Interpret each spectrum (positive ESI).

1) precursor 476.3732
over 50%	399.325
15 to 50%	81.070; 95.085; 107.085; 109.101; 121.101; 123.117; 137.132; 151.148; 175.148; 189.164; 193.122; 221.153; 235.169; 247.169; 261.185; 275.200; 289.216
The ion is C29H50NO4+. Estimated probability 0.99. Observed at 8.9 min.

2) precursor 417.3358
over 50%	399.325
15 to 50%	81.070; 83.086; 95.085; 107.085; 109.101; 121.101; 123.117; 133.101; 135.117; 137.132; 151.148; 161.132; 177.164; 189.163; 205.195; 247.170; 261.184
The ion is C27H45O3+. Estimated probability 1.00. Observed at 8.7 min.
Structure candidates for C27H46O4 [M+H-H2O]+, most likely first: CCC1C(O)C2C(CCC3(C)C(C(C)CCC(=O)O)CCC23C)C2(C)CCC(O)CC12, p=0.07 | CCC1C2CC(O)CCC2(C)C2CCC3(C)C(C(C)CCC(=O)O)CCC3C2(C)C1O, p=0.03 | not listed, p=0.90

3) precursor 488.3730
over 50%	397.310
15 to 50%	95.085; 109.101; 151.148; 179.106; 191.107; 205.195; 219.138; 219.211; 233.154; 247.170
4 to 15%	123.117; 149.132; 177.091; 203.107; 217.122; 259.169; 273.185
The ion is C30H50NO4+. Estimated probability 1.00. Observed at 8.8 min.

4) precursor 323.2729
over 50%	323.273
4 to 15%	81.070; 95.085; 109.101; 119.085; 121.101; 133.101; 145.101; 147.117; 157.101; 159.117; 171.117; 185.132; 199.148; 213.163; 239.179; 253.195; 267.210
The ion is C24H35+. Estimated probability 0.93. Observed at 8.7 min.

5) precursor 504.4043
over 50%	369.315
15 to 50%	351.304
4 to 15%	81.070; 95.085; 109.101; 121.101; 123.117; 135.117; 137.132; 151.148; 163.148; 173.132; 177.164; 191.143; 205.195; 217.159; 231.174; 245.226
Peaks explained: 369.315 C26H41O+, 231.174 C16H23O+, 217.159 C15H21O+, 163.148 C12H19+, 109.101 C8H13+, 95.085 C7H11+. C31H54NO4+; most likely C31H50O4 as [M+NH4]+. No structure assigned. Estimated probability 0.98. Observed at 8.8 min.

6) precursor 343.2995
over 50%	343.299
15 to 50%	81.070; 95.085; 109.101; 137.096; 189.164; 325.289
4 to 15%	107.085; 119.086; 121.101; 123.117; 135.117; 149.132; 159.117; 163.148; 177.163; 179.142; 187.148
The ion is C24H39O+. Likely class: Steroids and steroid derivatives. Estimated probability 1.00. Observed at 8.8 min.

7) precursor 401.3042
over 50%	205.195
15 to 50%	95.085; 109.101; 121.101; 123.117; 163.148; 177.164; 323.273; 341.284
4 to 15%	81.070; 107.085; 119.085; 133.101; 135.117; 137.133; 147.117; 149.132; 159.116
Peaks explained: 323.273 C24H35+, 205.195 C15H25+, 177.164 C13H21+, 95.085 C7H11+. The ion is C26H41O3+. Estimated probability 1.00. Observed at 8.7 min.

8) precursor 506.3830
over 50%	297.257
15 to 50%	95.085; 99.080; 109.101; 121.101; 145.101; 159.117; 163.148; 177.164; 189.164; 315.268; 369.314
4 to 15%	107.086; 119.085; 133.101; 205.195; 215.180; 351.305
Peaks explained: 369.314 C26H41O+, 315.268 C22H35O+, 297.257 C22H33+, 189.164 C14H21+, 177.164 C13H21+, 95.085 C7H11+. The ion is C30H52NO5+. Estimated probability 0.99. Observed at 8.8 min.

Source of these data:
Source given for the study: environmental samples
Acquired on: Q Exactive
Method: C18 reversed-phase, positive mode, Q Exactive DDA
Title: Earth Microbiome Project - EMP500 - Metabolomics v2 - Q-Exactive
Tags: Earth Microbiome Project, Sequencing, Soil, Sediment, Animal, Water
